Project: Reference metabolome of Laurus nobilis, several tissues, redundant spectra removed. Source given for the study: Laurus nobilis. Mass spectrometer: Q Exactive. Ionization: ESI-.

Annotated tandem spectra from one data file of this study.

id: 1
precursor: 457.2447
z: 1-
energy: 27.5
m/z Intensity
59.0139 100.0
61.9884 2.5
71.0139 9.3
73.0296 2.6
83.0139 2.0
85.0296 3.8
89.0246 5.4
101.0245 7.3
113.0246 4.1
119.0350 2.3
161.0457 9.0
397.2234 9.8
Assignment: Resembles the [M+HCOO]- spectrum of a known compound (CC1=CC2C(CC1OC1OC(CO)C(O)C(O)C1O)C(C)CC(=O)C2C(C)C, m/z 443.2287); the precursor differs by +CH2. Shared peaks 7, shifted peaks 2. Formula C22H36O7, [M+HCOO]-. Likely change: one more CH2 (methylated form or homolog).
Peaks:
m/z 59.0139 C2H3O2-
m/z 71.0139 C3H3O2-
m/z 73.0296 C3H5O2-
m/z 85.0296 C4H5O2-
m/z 89.0246 C3H5O3-
m/z 101.0245 C4H5O3-
m/z 113.0246 C5H5O3-
m/z 161.0457 C6H9O5-
m/z 397.2234 C21H33O7- (C2H4O2 lost)

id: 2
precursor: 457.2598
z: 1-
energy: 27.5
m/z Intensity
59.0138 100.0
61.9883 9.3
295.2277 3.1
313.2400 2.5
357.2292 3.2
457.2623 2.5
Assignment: Level 4: C27H38O6 | [M-H]-.
Peaks:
m/z 59.0138 C2H3O2-
m/z 457.2623 precursor

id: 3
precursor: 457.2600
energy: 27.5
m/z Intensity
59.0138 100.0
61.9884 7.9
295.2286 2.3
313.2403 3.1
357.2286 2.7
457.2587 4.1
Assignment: Not annotated.

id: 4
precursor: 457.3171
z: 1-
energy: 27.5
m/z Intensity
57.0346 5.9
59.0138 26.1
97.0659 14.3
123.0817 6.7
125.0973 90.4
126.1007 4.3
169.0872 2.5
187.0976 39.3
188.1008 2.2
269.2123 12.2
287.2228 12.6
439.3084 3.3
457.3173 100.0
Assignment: C25H45O7-; most likely C25H46O7 as [M-H]-. No structure assigned. Class: Fatty Acyls. Estimated probability 1.00.
Peaks:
m/z 57.0346 C3H5O-
m/z 59.0138 C2H3O2-
m/z 97.0659 C6H9O-
m/z 123.0817 C8H11O-
m/z 125.0973 C8H13O-
m/z 187.0976 C9H15O4-
m/z 269.2123 C16H29O3- (C9H16O4 lost)
m/z 287.2228 C16H31O4- (C9H14O3 lost)
m/z 457.3173 precursor

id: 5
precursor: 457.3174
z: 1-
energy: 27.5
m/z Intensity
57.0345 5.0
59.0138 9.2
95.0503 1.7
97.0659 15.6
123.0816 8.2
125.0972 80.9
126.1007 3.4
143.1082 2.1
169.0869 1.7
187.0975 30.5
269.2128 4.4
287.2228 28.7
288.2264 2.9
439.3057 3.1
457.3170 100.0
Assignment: C25H45O7-; most likely C25H46O7 as [M-H]-. No structure assigned. Class: Fatty Acyls. Estimated probability 1.00.
Peaks:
m/z 57.0345 C3H5O-
m/z 59.0138 C2H3O2-
m/z 97.0659 C6H9O-
m/z 123.0816 C8H11O-
m/z 125.0972 C8H13O-
m/z 187.0975 C9H15O4-
m/z 269.2128 C16H29O3- (C9H16O4 lost)
m/z 287.2228 C16H31O4- (C9H14O3 lost)
m/z 457.3170 precursor
